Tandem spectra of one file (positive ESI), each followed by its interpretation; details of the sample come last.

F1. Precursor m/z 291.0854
vs above 50% of base peak	123.044 [C7H7O2+] / 139.039 [C7H7O3+]
s 15-50%	147.044 [C9H7O2+]
m 4-15%	55.018 [C3H3O+] / 77.038 / 91.055 / 109.029 / 115.052 / 119.050 [C8H7O+] / 124.048 / 140.042 / 161.060 [C10H9O2+] / 165.054 [C9H9O3+] / 207.066 [C11H11O4+ (C4H4O2 lost)] / 291.083 [C15H15O6+ precursor]
Annotation: Level 2: epicatechin | C15H14O6 | [M+H]+ | Oc1cc(O)c2c(c1)OC(c1ccc(O)c(O)c1)C(O)C2 The spectrum does not separate it from 3`,4,4`,5,7-Pentahydroxyflavan (Oc1cc(O)c2c(c1)OC(c1ccc(O)c(O)c1)CC2O). tR 5.8 min.

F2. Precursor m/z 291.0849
vs above 50% of base peak	123.044 [C7H7O2+] / 139.039 [C7H7O3+]
s 15-50%	147.044 [C9H7O2+] / 207.066 [C11H11O4+ (C4H4O2 lost)]
m 4-15%	91.054 [C7H7+] / 105.033 [C7H5O+] / 111.043 [C6H7O2+] / 124.050 / 140.044 / 165.054 [C9H9O3+] / 169.051
Annotation: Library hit: epicatechin; C15H14O6; [M+H]+; Oc1cc(O)c2c(c1)OC(c1ccc(O)c(O)c1)C(O)C2. The spectrum does not separate it from 3`,4,4`,5,7-Pentahydroxyflavan (Oc1cc(O)c2c(c1)OC(c1ccc(O)c(O)c1)CC2O). tR 5.8 min.

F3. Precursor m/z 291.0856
vs above 50% of base peak	123.043 [C7H7O2+] / 139.039 [C7H7O3+]
s 15-50%	147.044 [C9H7O2+]
m 4-15%	91.054 / 93.033 / 105.032 / 111.044 [C6H7O2+] / 119.047 / 151.036 / 161.060 [C10H9O2+] / 163.036 / 165.055 [C9H9O3+] / 207.066
Annotation: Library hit: epicatechin; C15H14O6; [M+H]+; Oc1cc(O)c2c(c1)OC(c1ccc(O)c(O)c1)C(O)C2. Ambiguous: 3`,4,4`,5,7-Pentahydroxyflavan (Oc1cc(O)c2c(c1)OC(c1ccc(O)c(O)c1)CC2O) fits too. tR 5.8 min.

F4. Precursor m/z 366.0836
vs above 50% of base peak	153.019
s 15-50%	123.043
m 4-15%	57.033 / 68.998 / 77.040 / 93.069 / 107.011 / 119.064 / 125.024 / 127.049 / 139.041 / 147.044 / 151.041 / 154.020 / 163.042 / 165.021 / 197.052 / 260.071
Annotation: No confident match or formula. tR 6.1 min.

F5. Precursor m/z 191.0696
vs above 50% of base peak	176.047 [C10H8O3+•] / 191.070 [C11H11O3+ precursor]
s 15-50%	77.038 [C6H5+] / 91.054 [C7H7+] / 102.046 [C8H6+•] / 115.054 [C9H7+ (C2H4O3 lost)] / 130.040 [C9H6O+•] / 145.065 [C10H9O+ (CH2O2 lost)] / 147.044 [C9H7O2+ (C2H4O lost)] / 163.075 [C10H11O2+ (CO lost)] / 173.060 [C11H9O2+ (H2O lost)]
m 4-15%	107.049 [C7H7O+ (C4H4O2 lost)] / 126.046 [C10H6+•] / 127.053 / 129.044 / 131.051 / 146.070 / 177.049
Annotation: Likely formula C11H10O3 ([M+H]+, ion C11H11O3+). (p = 0.96). tR 6.3 min.

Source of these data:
Mass spectrometer: Bruker Daltonics maXis series
Study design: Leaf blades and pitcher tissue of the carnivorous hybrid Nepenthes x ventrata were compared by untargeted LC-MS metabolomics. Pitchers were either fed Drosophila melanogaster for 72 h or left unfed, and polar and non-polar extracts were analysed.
Run details: run type: pooled QC; method: concentrated injection, positive mode
Dataset: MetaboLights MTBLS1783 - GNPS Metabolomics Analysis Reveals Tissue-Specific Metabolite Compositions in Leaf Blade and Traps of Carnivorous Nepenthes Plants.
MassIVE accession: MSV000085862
